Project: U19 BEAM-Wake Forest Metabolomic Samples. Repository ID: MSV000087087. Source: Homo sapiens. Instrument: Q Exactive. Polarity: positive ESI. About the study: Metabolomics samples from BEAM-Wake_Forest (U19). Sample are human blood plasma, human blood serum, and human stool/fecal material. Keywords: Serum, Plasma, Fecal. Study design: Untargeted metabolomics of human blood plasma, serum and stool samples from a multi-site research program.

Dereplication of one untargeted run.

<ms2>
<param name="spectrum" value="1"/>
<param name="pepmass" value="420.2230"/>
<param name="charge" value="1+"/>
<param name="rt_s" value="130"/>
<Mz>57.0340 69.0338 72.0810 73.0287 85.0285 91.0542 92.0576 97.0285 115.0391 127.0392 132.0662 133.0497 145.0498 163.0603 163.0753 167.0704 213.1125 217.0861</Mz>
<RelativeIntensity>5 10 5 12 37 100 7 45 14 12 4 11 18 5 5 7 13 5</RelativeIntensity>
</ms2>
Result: C19H34NO9+; most likely C19H30O9 as [M+NH4]+. No structure assigned. Confidence 0.92.
Peak formulas, by exact mass: 57.0340: C3H5O+ | 69.0338: C4H5O+ | 73.0287: C3H5O2+ | 85.0285: C4H5O2+ | 91.0542: C7H7+ | 97.0285: C5H5O2+ | 115.0391: C5H7O3+ | 127.0392: C6H7O3+ | 133.0497: C5H9O4+ | 145.0498: C6H9O4+ | 163.0603: C6H11O5+ | 163.0753: C10H11O2+ | 167.0704: C9H11O3+ | 213.1125: C11H17O4+ | 217.0861: C13H13O3+

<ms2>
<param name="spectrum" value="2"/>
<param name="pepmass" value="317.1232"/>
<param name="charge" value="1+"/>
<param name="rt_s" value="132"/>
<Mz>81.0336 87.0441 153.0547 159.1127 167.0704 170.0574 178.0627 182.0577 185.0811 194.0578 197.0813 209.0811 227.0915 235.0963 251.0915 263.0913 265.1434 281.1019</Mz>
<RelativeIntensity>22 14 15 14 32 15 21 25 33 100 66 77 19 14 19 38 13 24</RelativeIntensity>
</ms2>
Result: C14H21O8+; most likely C14H20O8 as [M+H]+. No structure assigned. Confidence 0.95.
Peak formulas, by exact mass: 81.0336: C5H5O+ | 87.0441: C4H7O2+ | 153.0547: C8H9O3+ loss of C6H12O5 | 167.0704: C9H11O3+ loss of C5H10O5 | 170.0574: C8H10O4+• | 178.0627: C10H10O3+• | 182.0577: C9H10O4+• | 185.0811: C9H13O4+ loss of C5H8O4 | 194.0578: C10H10O4+• | 197.0813: C10H13O4+ loss of C4H8O4 | 209.0811: C11H13O4+ loss of C3H8O4 | 227.0915: C11H15O5+ loss of C3H6O3 | 235.0963: C13H15O4+ loss of CH6O4 | 251.0915: C13H15O5+ loss of CH6O3 | 263.0913: C14H15O5+ loss of 3 H2O | 281.1019: C14H17O6+ loss of 2 H2O

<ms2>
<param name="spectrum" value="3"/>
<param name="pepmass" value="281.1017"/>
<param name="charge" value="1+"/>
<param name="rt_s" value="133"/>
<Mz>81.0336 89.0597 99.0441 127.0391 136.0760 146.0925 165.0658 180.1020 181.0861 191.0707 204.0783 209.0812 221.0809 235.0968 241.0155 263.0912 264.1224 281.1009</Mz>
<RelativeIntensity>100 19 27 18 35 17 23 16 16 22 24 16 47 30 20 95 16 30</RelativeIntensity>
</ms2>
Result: The ion is best explained as C14H17O6+. Possibly an in-source product of 2.
Peak formulas, by exact mass: 81.0336: C5H5O+ | 89.0597: C4H9O2+ loss of C10H8O4 | 99.0441: C5H7O2+ loss of C9H10O4 | 127.0391: C6H7O3+ loss of C8H10O3 | 181.0861: C10H13O3+ loss of C4H4O3 | 191.0707: C11H11O3+ loss of C3H6O3 | 204.0783: C12H12O3+• | 209.0812: C11H13O4+ loss of C3H4O2 | 221.0809: C12H13O4+ loss of C2H4O2 | 235.0968: C13H15O4+ loss of CH2O2 | 263.0912: C14H15O5+ loss of H2O | 281.1009: precursor

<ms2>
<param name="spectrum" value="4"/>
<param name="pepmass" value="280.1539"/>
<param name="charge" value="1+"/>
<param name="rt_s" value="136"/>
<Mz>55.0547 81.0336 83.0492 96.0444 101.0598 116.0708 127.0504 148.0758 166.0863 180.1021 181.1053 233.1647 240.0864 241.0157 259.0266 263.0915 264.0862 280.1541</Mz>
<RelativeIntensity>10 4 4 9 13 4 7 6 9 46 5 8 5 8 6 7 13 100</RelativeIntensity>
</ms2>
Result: The ion is C15H22NO4+. Confidence 0.99.
Peak formulas, by exact mass: 55.0547: C4H7+ | 81.0336: C5H5O+ loss of C10H17NO3 | 83.0492: C5H7O+ loss of C10H15NO3 | 96.0444: C5H6NO+ loss of C10H16O3 | 101.0598: C5H9O2+ loss of C10H13NO2 | 116.0708: C5H10NO2+ loss of C10H12O2 | 148.0758: C9H10NO+ loss of C6H12O3 | 166.0863: C9H12NO2+ loss of C6H10O2 | 180.1021: C10H14NO2+ loss of C5H8O2 | 280.1541: precursor

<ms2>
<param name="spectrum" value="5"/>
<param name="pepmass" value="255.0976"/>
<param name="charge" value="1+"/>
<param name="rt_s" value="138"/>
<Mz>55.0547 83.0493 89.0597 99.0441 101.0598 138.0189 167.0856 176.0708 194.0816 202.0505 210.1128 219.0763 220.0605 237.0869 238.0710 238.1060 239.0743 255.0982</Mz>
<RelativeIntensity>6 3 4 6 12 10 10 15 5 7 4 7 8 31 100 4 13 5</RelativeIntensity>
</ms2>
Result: The ion is C11H15N2O5+. Confidence 1.00.
Peak formulas, by exact mass: 55.0547: C4H7+ | 89.0597: C4H9O2+ loss of C7H6N2O3 | 99.0441: C5H7O2+ loss of C6H8N2O3 | 101.0598: C5H9O2+ loss of C6H6N2O3 | 138.0189: C6H4NO3+ loss of C5H11NO2 | 176.0708: C10H10NO2+ loss of CH5NO3 | 194.0816: C10H12NO3+ loss of CH3NO2 | 202.0505: C11H8NO3+ loss of 2 H2O + NH3 | 219.0763: C11H11N2O3+ loss of 2 H2O | 220.0605: C11H10NO4+ loss of H2O + NH3 | 237.0869: C11H13N2O4+ loss of H2O | 238.0710: C11H12NO5+ loss of NH3 | 255.0982: precursor

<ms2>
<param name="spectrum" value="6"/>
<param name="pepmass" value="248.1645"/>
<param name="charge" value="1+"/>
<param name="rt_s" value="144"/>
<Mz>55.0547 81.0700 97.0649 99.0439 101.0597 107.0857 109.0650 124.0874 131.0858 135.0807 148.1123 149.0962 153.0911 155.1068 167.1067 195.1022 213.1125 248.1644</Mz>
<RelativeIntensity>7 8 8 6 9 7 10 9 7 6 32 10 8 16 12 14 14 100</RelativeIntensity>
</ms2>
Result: The ion is C15H22NO2+. Confidence 0.92.
Peak formulas, by exact mass: 55.0547: C4H7+ loss of C11H15NO2 | 81.0700: C6H9+ loss of C9H13NO2 | 97.0649: C6H9O+ loss of C9H13NO | 99.0439: C5H7O2+ loss of C10H15N | 101.0597: C5H9O2+ loss of C10H13N | 107.0857: C8H11+ loss of C7H11NO2 | 109.0650: C7H9O+ loss of C8H13NO | 131.0858: C10H11+ loss of C5H11NO2 | 135.0807: C9H11O+ loss of C6H11NO | 148.1123: C10H14N+ loss of C5H8O2 | 149.0962: C10H13O+ loss of C5H9NO | 153.0911: C9H13O2+ loss of C6H9N | 155.1068: C9H15O2+ loss of C6H7N | 167.1067: C10H15O2+ loss of C5H7N | 248.1644: precursor

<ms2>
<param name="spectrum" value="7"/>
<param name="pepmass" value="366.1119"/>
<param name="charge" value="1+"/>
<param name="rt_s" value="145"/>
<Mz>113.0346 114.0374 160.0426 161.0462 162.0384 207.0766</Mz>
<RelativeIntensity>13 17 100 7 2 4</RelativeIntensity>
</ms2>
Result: C16H20N3O5S+; most likely C16H19N3O5S as [M+H]+. No structure assigned. Class: Peptidomimetics. Confidence 0.99.
Peak formulas, by exact mass: 113.0346: C4H5N2O2+ | 114.0374: C5H8NS+ | 160.0426: C6H10NO2S+
Ranked candidates for C16H19N3O5S [M+H]+: 0.18 amoxicillin diketopiperazine, CC1(C)SC(C2NC(=O)C(c3ccc(O)cc3)NC2=O)NC1C(=O)O | 0.82 something else

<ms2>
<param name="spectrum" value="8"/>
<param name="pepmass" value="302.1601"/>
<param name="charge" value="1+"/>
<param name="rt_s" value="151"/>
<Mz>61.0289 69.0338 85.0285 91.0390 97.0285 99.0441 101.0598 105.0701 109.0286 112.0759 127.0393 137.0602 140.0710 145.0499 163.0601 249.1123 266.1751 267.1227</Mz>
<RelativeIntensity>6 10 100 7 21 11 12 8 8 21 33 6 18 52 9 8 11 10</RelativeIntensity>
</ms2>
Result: The ion is C14H24NO6+. Class: Organooxygen compounds. Confidence 1.00.
Peak formulas, by exact mass: 61.0289: C2H5O2+ | 69.0338: C4H5O+ | 85.0285: C4H5O2+ | 91.0390: C3H7O3+ | 97.0285: C5H5O2+ | 99.0441: C5H7O2+ | 101.0598: C5H9O2+ | 105.0701: C8H9+ loss of C6H15NO6 | 109.0286: C6H5O2+ loss of C8H19NO4 | 127.0393: C6H7O3+ loss of C8H17NO3 | 137.0602: C8H9O2+ loss of C6H15NO4 | 145.0499: C6H9O4+ loss of C8H15NO2 | 163.0601: C6H11O5+ loss of C8H13NO | 249.1123: C14H17O4+ loss of 2 H2O + NH3 | 267.1227: C14H19O5+ loss of H2O + NH3

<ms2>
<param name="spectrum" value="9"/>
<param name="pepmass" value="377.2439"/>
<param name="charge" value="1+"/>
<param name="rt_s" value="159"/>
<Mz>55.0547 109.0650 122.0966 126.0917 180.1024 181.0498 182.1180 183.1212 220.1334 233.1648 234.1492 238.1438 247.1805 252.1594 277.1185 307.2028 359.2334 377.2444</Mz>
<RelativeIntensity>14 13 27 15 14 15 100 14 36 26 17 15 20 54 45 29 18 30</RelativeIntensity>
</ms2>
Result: C21H33N2O4+; most likely C21H32N2O4 as [M+H]+. No structure assigned. Confidence 0.74.
Peak formulas, by exact mass: 55.0547: C4H7+ | 109.0650: C7H9O+ | 122.0966: C8H12N+ | 126.0917: C7H12NO+ | 180.1024: C10H14NO2+ loss of C11H19NO2 | 181.0498: C9H9O4+ loss of C12H24N2 | 182.1180: C10H16NO2+ loss of C11H17NO2 | 220.1334: C13H18NO2+ loss of C8H15NO2 | 233.1648: C14H21N2O+ loss of C7H12O3 | 234.1492: C14H20NO2+ loss of C7H13NO2 | 238.1438: C13H20NO3+ loss of C8H13NO | 247.1805: C15H23N2O+ loss of C6H10O3 | 252.1594: C14H22NO3+ loss of C7H11NO | 277.1185: C14H17N2O4+ loss of C7H16 | 307.2028: C17H27N2O3+ loss of C4H6O | 359.2334: C21H31N2O3+ loss of H2O | 377.2444: precursor

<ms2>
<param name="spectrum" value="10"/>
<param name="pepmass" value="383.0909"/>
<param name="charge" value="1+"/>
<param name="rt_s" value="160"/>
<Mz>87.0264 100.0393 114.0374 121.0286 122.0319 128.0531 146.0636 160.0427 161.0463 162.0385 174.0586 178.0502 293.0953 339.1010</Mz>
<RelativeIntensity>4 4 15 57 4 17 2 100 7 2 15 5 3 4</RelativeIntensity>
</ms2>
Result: C16H19N2O7S+; most likely C16H18N2O7S as [M+H]+. No structure assigned. Class: Carboxylic acids and derivatives. Confidence 0.97.
Peak formulas, by exact mass: 100.0393: C4H6NO2+ | 114.0374: C5H8NS+ | 121.0286: C7H5O2+ | 128.0531: C6H10NS+ | 160.0427: C6H10NO2S+ | 174.0586: C7H12NO2S+ | 178.0502: C9H8NO3+ | 339.1010: C15H19N2O5S+ loss of CO2
Ranked candidates for C16H18N2O7S [M+H]+: 0.22 CC1(C)SC(C(NC(=O)C(=O)c2ccc(O)cc2)C(=O)O)NC1C(=O)O (in silico) | 0.78 something else

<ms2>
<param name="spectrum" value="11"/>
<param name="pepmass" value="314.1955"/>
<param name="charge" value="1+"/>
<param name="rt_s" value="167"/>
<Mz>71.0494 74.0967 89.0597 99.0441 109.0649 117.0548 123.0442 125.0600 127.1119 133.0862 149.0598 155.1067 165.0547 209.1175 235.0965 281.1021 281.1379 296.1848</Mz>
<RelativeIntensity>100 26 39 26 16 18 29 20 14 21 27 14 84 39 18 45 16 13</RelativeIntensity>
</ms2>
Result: The ion is C16H28NO5+. Confidence 0.94.
Peak formulas, by exact mass: 71.0494: C4H7O+ | 89.0597: C4H9O2+ | 99.0441: C5H7O2+ | 109.0649: C7H9O+ | 117.0548: C5H9O3+ loss of C11H19NO2 | 123.0442: C7H7O2+ loss of C9H21NO3 | 125.0600: C7H9O2+ loss of C9H19NO3 | 127.1119: C8H15O+ loss of C8H13NO4 | 133.0862: C6H13O3+ loss of C10H15NO2 | 149.0598: C9H9O2+ loss of C7H19NO3 | 155.1067: C9H15O2+ loss of C7H13NO3 | 165.0547: C9H9O3+ loss of C7H19NO2 | 209.1175: C12H17O3+ loss of C4H11NO2

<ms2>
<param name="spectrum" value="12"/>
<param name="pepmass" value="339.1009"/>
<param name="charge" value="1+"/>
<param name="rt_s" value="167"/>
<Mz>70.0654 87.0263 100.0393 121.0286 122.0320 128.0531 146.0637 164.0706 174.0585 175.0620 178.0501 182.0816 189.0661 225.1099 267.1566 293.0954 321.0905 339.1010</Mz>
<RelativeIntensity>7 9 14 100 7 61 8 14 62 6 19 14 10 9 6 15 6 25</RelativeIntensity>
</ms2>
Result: C15H19N2O5S+; most likely C15H18N2O5S as [M+H]+. No structure assigned. Confidence 0.92.
Peak formulas, by exact mass: 70.0654: C4H8N+ | 87.0263: C4H7S+ | 100.0393: C4H6NO2+ | 121.0286: C7H5O2+ | 128.0531: C6H10NS+ | 146.0637: C6H12NOS+ loss of C9H7NO4 | 164.0706: C9H10NO2+ loss of C6H9NO3S | 174.0585: C7H12NO2S+ loss of C8H7NO3 | 178.0501: C9H8NO3+ loss of C6H11NO2S | 182.0816: C9H12NO3+ loss of C6H7NO2S | 189.0661: C10H9N2O2+ loss of C5H10O3S | 293.0954: C14H17N2O3S+ loss of CH2O2 | 321.0905: C15H17N2O4S+ loss of H2O | 339.1010: precursor
Ranked candidates for C15H18N2O5S [M+H]+: 0.12 CC1(C)SC(CNC(=O)C(=O)c2ccc(O)cc2)NC1C(=O)O (in silico) | 0.04 CC1(C)SC(C(C=O)NC(=O)c2ccccc2O)NC1C(=O)O (in silico) | 0.84 something else

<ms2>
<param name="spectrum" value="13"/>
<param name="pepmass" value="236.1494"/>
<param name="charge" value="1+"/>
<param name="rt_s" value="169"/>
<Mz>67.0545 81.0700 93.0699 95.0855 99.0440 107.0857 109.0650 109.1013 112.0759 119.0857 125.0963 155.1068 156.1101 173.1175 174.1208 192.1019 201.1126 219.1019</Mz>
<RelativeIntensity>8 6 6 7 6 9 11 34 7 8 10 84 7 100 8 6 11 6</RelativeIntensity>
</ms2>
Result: C10H22NO5+; most likely C10H18O5 as [M+NH4]+. No structure assigned. Confidence 0.97.
Peak formulas, by exact mass: 67.0545: C5H7+ loss of C5H15NO5 | 81.0700: C6H9+ loss of C4H13NO5 | 93.0699: C7H9+ loss of C3H13NO5 | 95.0855: C7H11+ loss of C3H11NO5 | 99.0440: C5H7O2+ loss of C5H15NO3 | 107.0857: C8H11+ loss of C2H11NO5 | 109.0650: C7H9O+ loss of C3H13NO4 | 109.1013: C8H13+ loss of C2H9NO5 | 119.0857: C9H11+ loss of CH11NO5 | 125.0963: C8H13O+ loss of C2H9NO4 | 155.1068: C9H15O2+ loss of CH7NO3 | 173.1175: C9H17O3+ loss of CH5NO2 | 201.1126: C10H17O4+ loss of H2O + NH3
Ranked candidates for C10H18O5 [M+NH4]+: 0.32 2-Hydroxydecanedioic acid, O=C(O)CCCCCCCC(O)C(=O)O | 0.68 something else

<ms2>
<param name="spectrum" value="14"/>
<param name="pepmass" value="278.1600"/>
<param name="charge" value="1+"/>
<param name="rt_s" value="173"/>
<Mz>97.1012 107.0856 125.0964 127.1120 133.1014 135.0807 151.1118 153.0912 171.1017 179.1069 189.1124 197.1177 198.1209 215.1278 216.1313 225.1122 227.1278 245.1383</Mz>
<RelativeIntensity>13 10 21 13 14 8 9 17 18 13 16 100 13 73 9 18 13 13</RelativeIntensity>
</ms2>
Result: C12H24NO6+; most likely C12H20O6 as [M+NH4]+. No structure assigned. Confidence 0.95.
Peak formulas, by exact mass: 97.1012: C7H13+ loss of C5H11NO6 | 107.0856: C8H11+ loss of C4H13NO6 | 125.0964: C8H13O+ loss of C4H11NO5 | 127.1120: C8H15O+ loss of C4H9NO5 | 133.1014: C10H13+ loss of C2H11NO6 | 135.0807: C9H11O+ loss of C3H13NO5 | 151.1118: C10H15O+ loss of C2H9NO5 | 153.0912: C9H13O2+ loss of C3H11NO4 | 171.1017: C9H15O3+ loss of C3H9NO3 | 179.1069: C11H15O2+ loss of CH9NO4 | 189.1124: C9H17O4+ loss of C3H7NO2 | 197.1177: C11H17O3+ loss of CH7NO3 | 215.1278: C11H19O4+ loss of CH5NO2 | 225.1122: C12H17O4+ loss of 2 H2O + NH3
Ranked candidates for C12H20O6 [M+NH4]+: 0.14 O=C(O)CCCCCCCC(=O)CC(O)C(=O)O (in silico) | 0.09 8-[(2S,4S)-2,4-dihydroxy-3-oxooxolan-2-yl]octanoic acid, O=C(O)CCCCCCCC1(O)OCC(O)C1=O | 0.77 something else

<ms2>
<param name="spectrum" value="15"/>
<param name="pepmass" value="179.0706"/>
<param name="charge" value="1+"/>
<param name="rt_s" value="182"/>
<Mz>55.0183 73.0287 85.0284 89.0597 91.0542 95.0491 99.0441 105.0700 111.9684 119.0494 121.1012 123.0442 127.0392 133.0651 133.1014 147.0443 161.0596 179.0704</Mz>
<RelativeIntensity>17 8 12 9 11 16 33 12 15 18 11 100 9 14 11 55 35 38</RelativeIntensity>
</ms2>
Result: The ion is C10H11O3+. Confidence 1.00.
Peak formulas, by exact mass: 55.0183: C3H3O+ loss of C7H8O2 | 73.0287: C3H5O2+ loss of C7H6O | 85.0284: C4H5O2+ loss of C6H6O | 91.0542: C7H7+ loss of C3H4O3 | 95.0491: C6H7O+ loss of C4H4O2 | 99.0441: C5H7O2+ loss of C5H4O | 105.0700: C8H9+ loss of C2H2O3 | 119.0494: C8H7O+ loss of C2H4O2 | 123.0442: C7H7O2+ loss of C3H4O | 127.0392: C6H7O3+ loss of C4H4 | 133.0651: C9H9O+ loss of CH2O2 | 147.0443: C9H7O2+ loss of CH4O | 161.0596: C10H9O2+ loss of H2O | 179.0704: precursor

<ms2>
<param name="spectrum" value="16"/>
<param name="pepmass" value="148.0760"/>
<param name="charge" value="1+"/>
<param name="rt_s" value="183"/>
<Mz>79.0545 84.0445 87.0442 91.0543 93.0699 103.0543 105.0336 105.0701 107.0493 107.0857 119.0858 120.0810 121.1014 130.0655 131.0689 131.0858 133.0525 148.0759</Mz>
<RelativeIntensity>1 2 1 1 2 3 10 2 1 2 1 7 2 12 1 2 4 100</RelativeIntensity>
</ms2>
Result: C9H10NO+; most likely C9H9NO as [M+H]+. No structure assigned. Confidence 0.98.
Peak formulas, by exact mass: 79.0545: C6H7+ loss of C3H3NO | 84.0445: C4H6NO+ loss of C5H4 | 91.0543: C7H7+ loss of C2H3NO | 93.0699: C7H9+ loss of C2HNO | 103.0543: C8H7+ loss of CH3NO | 105.0336: C7H5O+ loss of C2H5N | 105.0701: C8H9+ loss of HNCO | 107.0493: C7H7O+ loss of C2H3N | 120.0810: C8H10N+ loss of CO | 130.0655: C9H8N+ loss of H2O | 133.0525: C8H7NO+• | 148.0759: precursor
Ranked candidates for C9H9NO [M+H]+: 0.12 3-methyl-2-oxindole, CC1C(O)=Nc2ccccc21 | 0.88 something else

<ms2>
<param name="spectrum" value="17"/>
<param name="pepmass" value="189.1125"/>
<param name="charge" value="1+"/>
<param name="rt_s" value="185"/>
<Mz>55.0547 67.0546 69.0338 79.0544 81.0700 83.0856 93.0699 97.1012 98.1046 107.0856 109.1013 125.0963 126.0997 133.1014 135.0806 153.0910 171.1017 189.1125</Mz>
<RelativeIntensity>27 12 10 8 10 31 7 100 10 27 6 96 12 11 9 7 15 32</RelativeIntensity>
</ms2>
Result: C9H17O4+; most likely C9H16O4 as [M+H]+. No structure assigned. Class: Fatty Acyls. Confidence 0.97.
Peak formulas, by exact mass: 55.0547: C4H7+ loss of C5H10O4 | 67.0546: C5H7+ loss of C4H10O4 | 69.0338: C4H5O+ loss of C5H12O3 | 79.0544: C6H7+ loss of C3H10O4 | 81.0700: C6H9+ loss of C3H8O4 | 83.0856: C6H11+ loss of C3H6O4 | 93.0699: C7H9+ loss of C2H8O4 | 97.1012: C7H13+ loss of C2H4O4 | 107.0856: C8H11+ loss of CH6O4 | 109.1013: C8H13+ loss of CH4O4 | 125.0963: C8H13O+ loss of CH2O2 + H2O | 135.0806: C9H11O+ loss of 3 H2O | 153.0910: C9H13O2+ loss of 2 H2O | 171.1017: C9H15O3+ loss of H2O | 189.1125: precursor
Ranked candidates for C9H16O4 [M+H]+: 0.25 Azelaic acid, O=C(O)CCCCCCCC(=O)O | 0.03 3-ethylheptanedioic acid, CCC(CCCC(=O)O)CC(=O)O | 0.03 3,4-dimethylheptanedioic acid, CC(CCC(=O)O)C(C)CC(=O)O | 0.69 something else

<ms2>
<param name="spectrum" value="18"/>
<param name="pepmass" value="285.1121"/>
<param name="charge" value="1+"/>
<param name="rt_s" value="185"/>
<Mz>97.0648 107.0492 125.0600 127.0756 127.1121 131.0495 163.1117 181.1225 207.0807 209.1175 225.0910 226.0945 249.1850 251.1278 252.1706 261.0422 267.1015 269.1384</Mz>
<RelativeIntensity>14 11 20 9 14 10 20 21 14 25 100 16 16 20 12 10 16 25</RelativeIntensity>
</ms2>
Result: C17H17O4+; most likely C17H16O4 as [M+H]+. No structure assigned. Confidence 0.78.
Peak formulas, by exact mass: 97.0648: C6H9O+ loss of C11H8O3 | 107.0492: C7H7O+ loss of C10H10O3 | 125.0600: C7H9O2+ loss of C10H8O2 | 127.0756: C7H11O2+ loss of C10H6O2 | 131.0495: C9H7O+ loss of C8H10O3 | 207.0807: C15H11O+ loss of C2H6O3 | 225.0910: C15H13O2+ loss of C2H4O2 | 267.1015: C17H15O3+ loss of H2O

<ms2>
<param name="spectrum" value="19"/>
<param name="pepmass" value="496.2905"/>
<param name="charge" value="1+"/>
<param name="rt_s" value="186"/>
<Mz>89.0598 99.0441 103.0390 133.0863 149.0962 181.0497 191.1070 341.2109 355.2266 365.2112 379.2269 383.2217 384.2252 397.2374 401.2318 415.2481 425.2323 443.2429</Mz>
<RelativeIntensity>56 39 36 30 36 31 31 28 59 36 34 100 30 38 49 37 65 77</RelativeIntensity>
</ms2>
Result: C26H42NO8+; most likely C26H38O8 as [M+NH4]+. No structure assigned. Confidence 0.96.
Peak formulas, by exact mass: 89.0598: C4H9O2+ | 99.0441: C5H7O2+ | 103.0390: C4H7O3+ | 133.0863: C6H13O3+ | 149.0962: C10H13O+ | 181.0497: C9H9O4+ | 191.1070: C12H15O2+ | 355.2266: C23H31O3+ loss of C3H11NO5 | 365.2112: C24H29O3+ loss of C2H13NO5 | 379.2269: C25H31O3+ loss of CH11NO5 | 383.2217: C24H31O4+ loss of C2H11NO4 | 397.2374: C25H33O4+ loss of CH9NO4 | 401.2318: C24H33O5+ loss of C2H9NO3 | 415.2481: C25H35O5+ loss of CH7NO3 | 425.2323: C26H33O5+ loss of H9NO3 | 443.2429: C26H35O6+ loss of 2 H2O + NH3
Ranked candidates for C26H38O8 [M+NH4]+: 0.11 C=C1CC2C(C)(CCC(=O)O)C(C(C)(C)O)CCC2(C)C2C(=O)OC(C)(C(=O)OC)C(=O)C12C | 0.06 C=C1CC2C(C)(CCC(=O)O)C(C(C)(C)O)CCC2(C)C2(C(=O)OC)C(=O)C(C)(O)C(=O)C12C | 0.83 something else

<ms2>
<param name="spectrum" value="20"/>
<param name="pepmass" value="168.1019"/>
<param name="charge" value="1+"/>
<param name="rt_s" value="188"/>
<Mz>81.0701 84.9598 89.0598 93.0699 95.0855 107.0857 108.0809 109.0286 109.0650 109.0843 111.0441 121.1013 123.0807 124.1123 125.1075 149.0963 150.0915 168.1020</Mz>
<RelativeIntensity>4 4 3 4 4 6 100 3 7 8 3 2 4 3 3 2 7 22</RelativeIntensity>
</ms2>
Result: The ion is C9H14NO2+. Confidence 1.00.
Peak formulas, by exact mass: 81.0701: C6H9+ loss of C3H5NO2 | 107.0857: C8H11+ loss of CH3NO2 | 108.0809: C7H10N+ loss of C2H4O2 | 109.0650: C7H9O+ loss of C2H5NO | 123.0807: C8H11O+ loss of CH3NO | 150.0915: C9H12NO+ loss of H2O | 168.1020: precursor
